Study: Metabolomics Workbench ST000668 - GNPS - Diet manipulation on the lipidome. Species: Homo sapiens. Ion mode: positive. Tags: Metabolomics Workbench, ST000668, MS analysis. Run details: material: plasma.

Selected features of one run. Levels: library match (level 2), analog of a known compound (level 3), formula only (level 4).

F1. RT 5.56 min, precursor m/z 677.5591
165.0922 62
184.0734 935 C5H15NO4P+
391.2876 150
428.3700 60
429.3729 999
436.3430 165
445.3692 131
492.4055 122
492.4463 113
677.5604 983 C37H78N2O6P+ (precursor)
Assignment: sphingomyelin; SM 32:0;O2; C37H77N2O6P; [M+H]+.

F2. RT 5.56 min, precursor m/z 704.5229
184.0731 999 C5H15NO4P+
185.0768 45
391.2846 72
429.3723 392
436.3408 61 C26H46NO4+
445.3676 56
492.4031 51 C30H54NO4+
492.4439 64 C31H58NO3+
677.5583 812
704.5217 668 C38H75NO8P+ (precursor)
Assignment: [M+H]+ of PC 30:1, C38H74NO8P (rule-based lipid annotation). Only the total of carbons and double bonds is known.

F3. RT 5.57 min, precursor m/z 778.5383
184.0736 428 C5H15NO4P+
540.4766 189 C36H62NO2+
664.4677 256 C38H67NO6P+
677.5595 78
704.5212 115
723.5408 855
754.5361 619
778.5390 999 C44H77NO8P+ (precursor)
Assignment: PC 36:6, C44H76NO8P, [M+H]+; phosphatidylcholine by its class-specific fragments.

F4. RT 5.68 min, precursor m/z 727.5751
184.0740 598 C5H15NO4P+
719.5697 556
727.5750 999 C41H80N2O6P+ (precursor)
Assignment: SM 36:3;O2, C41H79N2O6P, [M+H]+; sphingomyelin by its class-specific fragments. Only the total of carbons and double bonds is known.

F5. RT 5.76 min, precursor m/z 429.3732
137.0964 45 C9H13O+
149.0965 42 C10H13O+
163.1117 116 C11H15O+
165.0907 544 C10H13O2+
175.1100 30
177.0896 61
191.1071 46 C12H15O2+
205.1218 56 C13H17O2+
219.1378 34 C14H19O2+
429.3722 999 C29H49O2+ (precursor)
Assignment: Ion formula C29H49O2+; adduct and structure open.
Chance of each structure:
- Cc1c(C)c2c(c(C)c1O)C=CC(C)(CCCC(C)CCCC(C)CCCC(C)C)O2 as [M+H]+ (12%)
- Tocopherylquinone, CC1=C(C)C(=O)C(CCC(C)(O)CCCC(C)CCCC(C)CCCC(C)C)=C(C)C1=O as [M+H-H2O]+ (9%)
- Cc1c(C)c2c(c(C)c1O)CCC(C)(CCCC(C)CCCC(C)CCCC(C)(C)O)O2 as [M+H-H2O]+ (4%)
- 13-hydroxy-alpha-tocopherol, Cc1c(C)c2c(c(C)c1O)CCC(C)(CCCC(C)CCCC(C)CCCC(C)CO)O2 as [M+H-H2O]+ (3%)
- not listed (72%)

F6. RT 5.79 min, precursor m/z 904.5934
341.3061 43 C21H41O3+
627.5350 999 C41H71O4+
842.5811 127
887.5668 162 C47H84O13P+ (NH3 lost)
904.5931 163 C47H87NO13P+ (precursor)
Assignment: Likely formula C47H83O13P ([M+NH4]+, ion C47H87NO13P+).

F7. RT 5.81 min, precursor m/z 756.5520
184.0733 252 C5H15NO4P+
429.3738 19 C29H49O2+
489.3939 26 C31H53O4+
566.4908 19 C31H69NO5P+
690.4839 23 C40H69NO6P+ (C2H10O2 lost)
749.5567 113
756.5536 999 C42H79NO8P+ (precursor)
Assignment: PC 34:3, C42H78NO8P, [M+H]+; phosphatidylcholine by its class-specific fragments.

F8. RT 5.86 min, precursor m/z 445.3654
139.0747 180 C8H11O2+
165.0903 46 C10H13O2+
193.0851 49 C11H13O3+
203.1281 47
289.2887 86 C21H37+
307.2996 118 C21H39O+
417.3727 93 C28H49O2+ (CO lost)
427.3569 85 C29H47O2+ (H2O lost)
428.3750 79
445.3675 999 C29H49O3+ (precursor)
Assignment: Ion formula C29H49O3+; adduct and structure open.

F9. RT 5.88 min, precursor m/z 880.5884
445.3678 74 C29H49O3+
521.5106 44
603.5344 999 C39H71O4+
845.6169 65
863.5617 145 C45H84O13P+ (NH3 lost)
863.6219 87
880.5884 192 C45H87NO13P+ (precursor)
Assignment: Fragments are those of a phosphatidylinositol. Mass fits PI 36:2, C45H83O13P, as [M+NH4]+.

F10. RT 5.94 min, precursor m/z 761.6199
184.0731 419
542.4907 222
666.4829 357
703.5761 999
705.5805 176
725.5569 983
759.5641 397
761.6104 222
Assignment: Unknown.

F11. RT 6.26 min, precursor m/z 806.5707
124.9996 18 C2H6O4P+
184.0727 345 C5H15NO4P+
184.9596 20
185.0652 16
496.3380 15 C24H51NO7P+
803.9844 66
806.5629 999 C46H81NO8P+ (precursor)
Assignment: [M+H]+ of PC 38:6, C46H80NO8P (rule-based lipid annotation).

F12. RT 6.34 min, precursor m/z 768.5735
184.0734 63
579.5341 999 C37H71O4+
718.5931 119
751.5468 51 C40H80O10P+ (NH3 lost)
768.5730 130 C40H83NO10P+ (precursor)
Assignment: [M+NH4]+ of PG 34:0, C40H79O10P (rule-based lipid annotation). Sum composition; the individual chains are not resolved.

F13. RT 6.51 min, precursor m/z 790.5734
184.0731 259 C5H15NO4P+
575.5025 95 C37H67O4+
605.5487 29 C39H73O4+
649.5182 145
716.5208 77
757.5560 124
758.5671 265
782.5681 53
790.5726 999 C46H81NO7P+ (precursor)
Assignment: Lipid: PC O-38:7 (C46H80NO7P, [M+H]+).

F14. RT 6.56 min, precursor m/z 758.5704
86.0976 16
124.9999 39 C2H6O4P+
184.0730 379 C5H15NO4P+
184.9588 32
185.0643 37
185.1664 32
496.3388 39 C24H51NO7P+
575.5013 16 C37H67O4+
756.1416 112
758.5632 999 C42H81NO8P+ (precursor)
Assignment: phosphatidylcholine; PC 34:2; C42H80NO8P; [M+H]+.

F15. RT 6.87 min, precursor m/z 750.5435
361.2741 229 C23H37O3+
364.2607 22 C18H39NO4P+
387.2892 64 C25H39O3+
390.2767 141
484.2830 20 C25H43NO6P+
579.5339 249 C37H71O4+
609.5235 124 C41H69O3+
694.5338 40 C41H75O6P+•
732.5311 11 C43H75NO6P+ (H2O lost)
750.5430 999 C43H77NO7P+ (precursor)
Assignment: Likely formula C43H76NO7P ([M+H]+, ion C43H77NO7P+). Likely class: Glycerophospholipids.

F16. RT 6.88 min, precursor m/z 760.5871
124.9997 33 C2H6O4P+
184.0729 427 C5H15NO4P+
184.8590 36
184.9590 34
185.0660 34
185.1670 25
496.3384 31 C24H51NO7P+
758.1486 99
760.5784 999 C42H83NO8P+ (precursor)
Assignment: PC 34:1, C42H82NO8P, [M+H]+; phosphatidylcholine by its class-specific fragments.

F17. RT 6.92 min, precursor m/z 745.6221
184.0740 999 C5H15NO4P+
185.0759 65
742.5705 75
Assignment: Fragments are those of a sphingomyelin. Mass fits SM 37:1;O2, C42H85N2O6P, as [M+H]+.

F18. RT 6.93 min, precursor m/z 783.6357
184.0739 999 C5H15NO4P+
185.0762 40
600.5044 54
724.4955 101
745.5981 65
758.5715 625
760.5854 61
770.6014 295
771.6072 404
Assignment: Lipid: SM 40:3;O2 (C45H87N2O6P, [M+H]+).

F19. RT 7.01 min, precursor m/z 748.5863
165.0904 51 C10H13O2+
184.0723 351 C5H15NO4P+
429.3712 176
445.3666 53
748.5844 999 C41H83NO8P+ (precursor)
Assignment: Level 3: PC 33:0 | C41H82NO8P | [M+H]+.

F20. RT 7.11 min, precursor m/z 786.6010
125.0001 33 C2H6O4P+
184.0733 414 C5H15NO4P+
184.8591 34
184.9595 32
185.0651 31
185.1672 26
524.3709 34 C26H55NO7P+
784.0845 113
786.5963 999 C44H85NO8P+ (precursor)
Assignment: Fragments are those of a phosphatidylcholine. Mass fits PC 36:2, C44H84NO8P, as [M+H]+.

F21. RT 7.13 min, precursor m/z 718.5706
184.0732 346 C5H15NO4P+
252.2686 23 C17H34N+
264.2692 242 C18H34N+
282.2791 37 C18H36NO+
516.5146 22 C35H66NO+
534.5247 203 C35H68NO2+
552.5345 18 C35H70NO3+
718.5747 999 C40H81NO7P+ (precursor)
Assignment: Lipid: PC O-32:1 (C40H80NO7P, [M+H]+).

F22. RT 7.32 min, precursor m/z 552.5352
252.2690 56 C17H34N+
264.2694 761 C18H34N+
282.2798 89 C18H36NO+
516.5141 84 C35H66NO+ (2 H2O lost)
534.5250 999 C35H68NO2+ (H2O lost)
552.5358 146 C35H70NO3+ (precursor)
Assignment: Head-group and chain ions give ceramide: Cer 18:1;O2/17:0, C35H69NO3, [M+H]+.

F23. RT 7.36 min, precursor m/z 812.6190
125.0000 15 C2H6O4P+
184.0729 345 C5H15NO4P+
184.9606 15
185.0712 15
524.3692 14 C26H55NO7P+
781.6161 15
809.6416 14
810.0134 58
810.5961 51
812.6121 999 C46H87NO8P+ (precursor)
Assignment: PC 38:3, C46H86NO8P, [M+H]+; phosphatidylcholine by its class-specific fragments.

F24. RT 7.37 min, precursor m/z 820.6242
184.0732 208 C5H15NO4P+
185.0763 9
762.5972 10
814.6211 190
820.6181 999 C48H87NO7P+ (precursor)
Assignment: Lipid: PC O-40:6 (C48H86NO7P, [M+H]+).

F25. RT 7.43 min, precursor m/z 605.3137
215.1436 31 C15H19O+
223.0525 63 C11H12O3P+
271.2068 90 C19H27O+
279.1156 239
297.1260 35
335.1783 200 C19H28O3P+
343.0872 26
493.1904 31
549.2531 46
605.3148 999 C33H51O6P2+ (precursor)
Assignment: [M+H]+ of C33H50O6P2. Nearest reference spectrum Bis (2,4-di-tert-butylphenyl) pentaerythritol diphosphite, CC(C)(C)c1ccc(OP2OCC3(CO2)COP(Oc2ccc(C(C)(C)C)cc2C(C)(C)C)OC3)c(C(C)(C)C)c1; the fit is partial, so an isomer is as likely.

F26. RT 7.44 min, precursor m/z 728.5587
337.2747 430 C21H37O3+
392.2932 199
460.2809 28 C23H43NO6P+
579.5345 107 C37H71O4+
580.5376 28
581.5414 208
587.5397 114 C39H71O3+
720.5602 34
722.5656 154
728.5603 999 C41H79NO7P+ (precursor)
Assignment: Likely formula C41H78NO7P ([M+H]+, ion C41H79NO7P+).

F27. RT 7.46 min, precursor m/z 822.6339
184.0740 293 C5H15NO4P+
764.6088 17
796.6235 380 C46H87NO7P+ (C2H2 lost)
822.6381 999 C48H89NO7P+ (precursor)
Assignment: Level 3: PC O-40:5 | C48H88NO7P | [M+H]+.

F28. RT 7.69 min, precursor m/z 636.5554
337.2743 639 C21H37O3+
339.2895 715 C21H39O3+
601.5189 999 C39H69O4+ (H2O + NH3 lost)
619.5291 245 C39H71O5+ (NH3 lost)
636.5550 699 C39H74NO5+ (precursor)
Assignment: Head-group and chain ions give diacylglycerol: DG 18:1_18:2, C39H70O5, [M+NH4]+.

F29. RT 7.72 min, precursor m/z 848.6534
184.0728 177 C5H15NO4P+
495.2637 19
551.3286 24
607.3892 35
663.4498 113
708.5079 55 C41H73O7P+•
750.5571 127 C47H77NO4P+ (C3H14O3 lost)
789.6132 14 C48H86O6P+ (C2H5NO lost)
790.6205 76 C48H87O6P+•
848.6527 999 C50H91NO7P+ (precursor)
Assignment: Level 3: PC O-42:6 | C50H90NO7P | [M+H]+.

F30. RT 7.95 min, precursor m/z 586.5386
198.9646 53
216.9802 101
259.0235 81
264.2644 79
285.2474 141
313.2728 566 C19H37O3+
341.3006 68
551.5032 999 C35H67O4+ (H2O + NH3 lost)
586.5406 158 C35H72NO5+ (precursor)
Assignment: diacylglycerol; DG 16:0_16:0; C35H68O5; [M+NH4]+. Branching and the place of the chain on the backbone are not determined.

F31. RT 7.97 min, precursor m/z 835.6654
626.5834 68
652.6001 97
750.5765 119 C42H82NNaO6P+ (C5H11N lost)
776.5939 186 C44H84NNaO6P+ (C3H9N lost)
787.6678 22
809.6500 382
835.6660 999 C47H93N2NaO6P+ (precursor)
Assignment: Likely formula C47H93N2O6P ([M+Na]+, ion C47H93N2NaO6P+).

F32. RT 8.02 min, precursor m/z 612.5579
313.2743 479 C19H37O3+
339.2900 469 C21H39O3+
577.5197 999 C37H69O4+ (H2O + NH3 lost)
595.5291 63 C37H71O5+ (NH3 lost)
612.5562 356 C37H74NO5+ (precursor)
Assignment: Level 3: DG 16:0_18:1 | C37H70O5 | [M+NH4]+. Double-bond positions are not determined.

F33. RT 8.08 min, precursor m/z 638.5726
149.0232 73 C8H5O3+
339.2898 999 C21H39O3+
391.2830 50
413.2674 72
603.5350 800 C39H71O4+ (H2O + NH3 lost)
621.5451 58 C39H73O5+ (NH3 lost)
638.5724 450 C39H76NO5+ (precursor)
Assignment: DG 18:1_18:1, C39H72O5, [M+NH4]+; diacylglycerol by its class-specific fragments. Double-bond positions are not determined.

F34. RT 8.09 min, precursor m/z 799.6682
184.0736 411 C5H15NO4P+
339.2910 52
603.5349 128
638.5692 65
774.6372 347
781.6702 38
782.5718 267
799.6659 999 C46H92N2O6P+ (precursor)
Assignment: Lipid: SM 41:2;O2 (C46H91N2O6P, [M+H]+).

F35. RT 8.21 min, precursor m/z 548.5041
107.0502 87
149.0603 407 C9H9O2+
163.1118 63 C11H15O+
167.0709 219 C9H11O3+
419.3521 850 C27H47O3+
475.4146 999 C31H55O3+ (C4H11N lost)
531.4752 122 C35H63O3+ (NH3 lost)
548.5035 666 C35H66NO3+ (precursor)
Assignment: Ion formula C35H66NO3+; adduct and structure open.

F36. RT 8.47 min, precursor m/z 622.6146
264.2694 440 C18H34N+
282.2794 55 C18H36NO+
579.5344 84
586.5917 76 C40H76NO+ (2 H2O lost)
604.6031 999 C40H78NO2+ (H2O lost)
619.5259 54
622.6137 190 C40H80NO3+ (precursor)
Assignment: ceramide; Cer 18:1;O2/22:0; C40H79NO3; [M+H]+. Double-bond positions are not determined.

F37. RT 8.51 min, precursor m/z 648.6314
264.2684 437 C18H34N+
282.2784 63 C18H36NO+
612.6053 91 C42H78NO+ (2 H2O lost)
630.6173 999 C42H80NO2+ (H2O lost)
648.6262 226 C42H82NO3+ (precursor)
Assignment: Head-group and chain ions give ceramide: Cer 18:1;O2/24:1, C42H81NO3, [M+H]+.

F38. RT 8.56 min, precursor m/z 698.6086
295.2269 91 C18H31O3+
369.3526 999 C27H45+
605.5505 45 C39H73O4+ (C6H7N lost)
644.5936 95 C42H78NO3+ (C3H2O lost)
663.5706 102 C45H75O3+ (H2O + NH3 lost)
670.6102 147 C44H80NO3+ (CO lost)
698.6090 439 C45H80NO4+ (precursor)
Assignment: Likely formula C45H76O4 ([M+NH4]+, ion C45H80NO4+). Likely class: Steroids and steroid derivatives.
